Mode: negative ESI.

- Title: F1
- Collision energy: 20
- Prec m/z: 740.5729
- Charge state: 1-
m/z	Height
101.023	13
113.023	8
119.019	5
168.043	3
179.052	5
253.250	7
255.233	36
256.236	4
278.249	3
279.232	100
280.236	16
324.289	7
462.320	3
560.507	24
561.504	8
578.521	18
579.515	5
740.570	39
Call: Ion C42H78NO9-, likely [M-H]- of C42H79NO9; structure open. Elutes at 4.1 min.
Peak assignments: m/z 101.023 C4H5O3-; m/z 113.023 C5H5O3-; m/z 179.052 C13H7O-; m/z 255.233 C16H31O2-; m/z 279.232 C18H31O2-; m/z 324.289 C20H38NO2-; m/z 560.507 C36H66NO3-; m/z 578.521 C36H68NO4-; m/z 579.515 C40H67O2-; m/z 740.570 C42H78NO9- precursor

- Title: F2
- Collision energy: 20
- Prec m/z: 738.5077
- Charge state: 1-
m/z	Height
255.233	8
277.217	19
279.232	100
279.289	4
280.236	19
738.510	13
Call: Ion C41H73NO8P-, likely [M-H]- of C41H74NO8P; structure open. Elutes at 4.0 min.
Peak assignments: m/z 255.233 C16H31O2-; m/z 277.217 C18H29O2-; m/z 279.232 C18H31O2-; m/z 738.510 C41H73NO8P- precursor

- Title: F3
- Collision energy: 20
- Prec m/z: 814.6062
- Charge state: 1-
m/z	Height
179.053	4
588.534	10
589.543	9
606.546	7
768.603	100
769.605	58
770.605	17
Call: The ion is C45H84NO11-. Elutes at 4.5 min.
Peak assignments: m/z 588.534 C38H70NO3-; m/z 589.543 C35H73O6-; m/z 606.546 C38H72NO4-; m/z 768.603 C44H82NO9- (CH2O2 lost)

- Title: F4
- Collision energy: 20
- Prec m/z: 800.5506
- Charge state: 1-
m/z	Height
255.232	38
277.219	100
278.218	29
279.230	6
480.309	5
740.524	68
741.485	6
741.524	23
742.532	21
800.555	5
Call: Ion C43H79NO10P-, likely [M+HCOO]- of C42H78NO8P; structure open. Elutes at 4.0 min.
Peak assignments: m/z 255.232 C16H31O2-; m/z 277.219 C18H29O2-; m/z 279.230 C18H31O2-; m/z 480.309 C23H47NO7P-; m/z 740.524 C41H75NO8P- (C2H4O2 lost); m/z 742.532 C41H77NO8P- (C2H2O2 lost)

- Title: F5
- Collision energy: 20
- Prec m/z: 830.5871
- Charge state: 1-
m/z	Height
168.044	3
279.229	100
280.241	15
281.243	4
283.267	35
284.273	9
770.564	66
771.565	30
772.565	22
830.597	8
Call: Fragments are those of a phosphatidylcholine. Mass fits PC 18:0_18:2, C44H84NO8P, as [M+HCOO]-. Chain lengths come from the fragments; sn-positions and double-bond positions are open. Elutes at 4.7 min.
Peak assignments: m/z 283.267 C18H35O2-; m/z 770.564 C43H81NO8P- (C2H4O2 lost); m/z 830.597 C45H85NO10P- precursor

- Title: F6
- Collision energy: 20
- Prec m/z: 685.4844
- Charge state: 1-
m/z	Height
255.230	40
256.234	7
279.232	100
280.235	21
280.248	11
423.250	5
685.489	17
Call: Ion C38H70O8P-, likely [M-H]- of C38H71O8P; structure open. Elutes at 4.0 min.
Structure candidates for C38H71O8P [M-H]-, most likely first: CCCCCC=CCC=CCCCCCCCC(=O)OCC(COP(=O)(O)OC)OC(=O)CCCCCCCCCCCCCCC (in silico) 0.13; CCCCCCC=CCCCCCCCC(=O)OCC(COP(=O)(O)OC)OC(=O)CCCCCCCC=CCCCCCCCC 0.11; CCCCCCCC=CCCCCCCCC(=O)OCC(COP(=O)(O)OC)OC(=O)CCCCCCCC=CCCCCCCC 0.04; something else 0.72
Peak assignments: m/z 255.230 C16H31O2-; m/z 279.232 C18H31O2-; m/z 423.250 C20H40O7P-; m/z 685.489 C38H70O8P- precursor

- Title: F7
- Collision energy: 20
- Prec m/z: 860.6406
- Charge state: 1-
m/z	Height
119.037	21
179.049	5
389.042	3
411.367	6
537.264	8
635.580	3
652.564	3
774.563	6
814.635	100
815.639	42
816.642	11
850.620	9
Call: The ion is C47H90NO12-. Elutes at 4.8 min.
Peak assignments: m/z 179.049 C13H7O-; m/z 411.367 C29H47O-; m/z 814.635 C46H88NO10- (CH2O2 lost)

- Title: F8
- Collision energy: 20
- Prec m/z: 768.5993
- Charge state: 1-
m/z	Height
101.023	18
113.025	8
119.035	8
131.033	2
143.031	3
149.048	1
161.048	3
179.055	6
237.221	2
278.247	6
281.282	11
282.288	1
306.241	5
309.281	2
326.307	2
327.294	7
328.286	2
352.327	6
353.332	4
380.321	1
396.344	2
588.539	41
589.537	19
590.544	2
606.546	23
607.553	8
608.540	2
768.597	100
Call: The ion is C44H82NO9-. Co-elutes with F3, which gives this ion as a fragment: possibly formed in the source. Elutes at 4.5 min.
Peak assignments: m/z 101.023 C4H5O3-; m/z 113.025 C5H5O3-; m/z 119.035 C4H7O4-; m/z 131.033 C5H7O4-; m/z 179.055 C6H11O6-; m/z 237.221 C16H29O-; m/z 278.247 C18H32NO-; m/z 281.282 C19H37O-; m/z 309.281 C20H37O2-; m/z 326.307 C20H40NO2-; m/z 396.344 C24H46NO3-; m/z 588.539 C38H70NO3-; m/z 606.546 C38H72NO4-; m/z 608.540 C41H70NO2-; m/z 768.597 C44H82NO9- precursor

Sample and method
Listed for the study as a whole: Oryza sativa, blank sample, Lactuca sativa var. capitata, Allium cepa
Instrument: Waters Xevo G2 Q-Tof
Sample: organism: Zingiber officinale; tissue: rhizome
Project: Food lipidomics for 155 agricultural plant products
